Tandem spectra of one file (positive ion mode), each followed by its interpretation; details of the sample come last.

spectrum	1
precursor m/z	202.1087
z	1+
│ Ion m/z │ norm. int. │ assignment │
│ 120.0556 │ 0.075 │ C6H6N3+ │
│ 161.0822 │ 1.000 │ C8H9N4+ │
│ 162.0862 │ 0.096 │  │
│ 179.0927 │ 0.687 │  │
│ 180.0963 │ 0.073 │  │
│ 202.1085 │ 0.124 │ C10H12N5+ (precursor) │
$$$$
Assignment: The ion is C10H12N5+. (p = 1.00). RT 0.4 min.

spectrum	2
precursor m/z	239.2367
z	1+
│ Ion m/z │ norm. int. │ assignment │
│ 81.0700 │ 0.579 │ C6H9+ │
│ 83.0857 │ 0.495 │ C6H11+ │
│ 85.0654 │ 0.033 │  │
│ 85.1021 │ 0.478 │ C6H13+ │
│ 86.1054 │ 0.031 │  │
│ 95.0855 │ 1.000 │ C7H11+ │
│ 96.0898 │ 0.041 │  │
│ 97.1012 │ 0.244 │ C7H13+ │
│ 109.1012 │ 0.407 │ C8H13+ │
│ 111.1179 │ 0.040 │  │
│ 121.1021 │ 0.034 │  │
│ 123.1172 │ 0.148 │  │
$$$$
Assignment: The ion is C16H31O+. (p = 1.00). RT 0.4 min.

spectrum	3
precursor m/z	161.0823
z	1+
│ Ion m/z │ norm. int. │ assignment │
│ 79.0292 │ 0.114 │ C4H3N2+ │
│ 92.0494 │ 0.077 │ C6H6N+ │
│ 93.0447 │ 0.517 │ C5H5N2+ │
│ 94.0400 │ 0.031 │  │
│ 94.0479 │ 0.028 │  │
│ 95.0603 │ 0.168 │ C5H7N2+ │
│ 96.0443 │ 0.201 │  │
│ 105.0447 │ 0.030 │  │
│ 107.0604 │ 0.048 │ C6H7N2+ │
│ 108.0556 │ 0.061 │ C5H6N3+ │
│ 111.0553 │ 0.090 │  │
│ 119.0604 │ 0.188 │ C7H7N2+ │
│ 120.0556 │ 0.779 │ C6H6N3+ │
│ 121.0640 │ 0.220 │ C6H7N3+• │
│ 134.0712 │ 0.171 │ C7H8N3+ │
│ 136.0505 │ 0.042 │  │
│ 144.0556 │ 0.027 │  │
│ 161.0822 │ 1.000 │ C8H9N4+ (precursor) │
$$$$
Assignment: The ion is C8H9N4+. (p = 1.00). RT 0.5 min.

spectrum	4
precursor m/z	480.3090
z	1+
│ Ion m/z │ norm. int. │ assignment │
│ 81.0708 │ 0.071 │ C6H9+ │
│ 83.0865 │ 0.081 │ C6H11+ │
│ 95.0864 │ 0.077 │ C7H11+ │
│ 104.1080 │ 0.096 │  │
│ 109.1021 │ 0.038 │  │
│ 121.1022 │ 0.036 │  │
│ 223.0636 │ 0.112 │  │
│ 299.0664 │ 0.123 │  │
│ 338.2789 │ 0.043 │  │
│ 339.2514 │ 0.034 │  │
│ 339.2896 │ 1.000 │ C21H39O3+ │
│ 340.2937 │ 0.260 │  │
$$$$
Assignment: LPE 18:1, C23H46NO7P, [M+H]+; lysophosphatidylethanolamine by its class-specific fragments. The chain is known only by its carbons and double bonds. RT 0.9 min.

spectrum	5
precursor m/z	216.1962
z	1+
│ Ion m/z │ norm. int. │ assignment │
│ 76.0759 │ 0.175 │ C3H10NO+ │
│ 85.0656 │ 0.026 │ C5H9O+ │
│ 111.0439 │ 0.045 │  │
│ 116.1070 │ 0.442 │ C6H14NO+ │
│ 117.1108 │ 0.037 │  │
│ 123.1179 │ 0.024 │  │
│ 129.0563 │ 0.024 │  │
│ 155.0702 │ 0.080 │  │
│ 173.0809 │ 0.066 │  │
│ 176.9742 │ 0.033 │  │
│ 194.9434 │ 0.112 │  │
│ 216.1960 │ 1.000 │ C12H26NO2+ (precursor) │
$$$$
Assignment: C12H26NO2+; most likely C12H25NO2 as [M+H]+. No structure assigned. (p = 0.92). RT 0.9 min.
Chance of each structure for C12H25NO2 [M+H]+: 1-(2-hydroxypropyl)-2,2,6,6-tetramethylpiperidin-4-ol, CC(O)CN1C(C)(C)CC(O)CC1(C)C: 7%; 1-(3-hydroxypropyl)-2,2,6,6-tetramethylpiperidin-4-ol, CC1(C)CC(O)CC(C)(C)N1CCCO (in silico): 3%; not listed: 90%

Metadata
Organisms in the study include: Homo sapiens, Propionibacterium acnes
Acquired on: Q Exactive
Study design: Hair follicle extracts were analysed to detect propimycin, a cyclic peptide potentially produced by Propionibacterium acnes in skin pores. Untargeted LC-MS was combined with targeted analysis. Samples include patient follicle extracts, colony samples, blanks and standards.
Preparation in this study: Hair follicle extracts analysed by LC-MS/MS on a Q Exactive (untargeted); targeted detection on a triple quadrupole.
Data set: hair follicles propimycin detection
Repository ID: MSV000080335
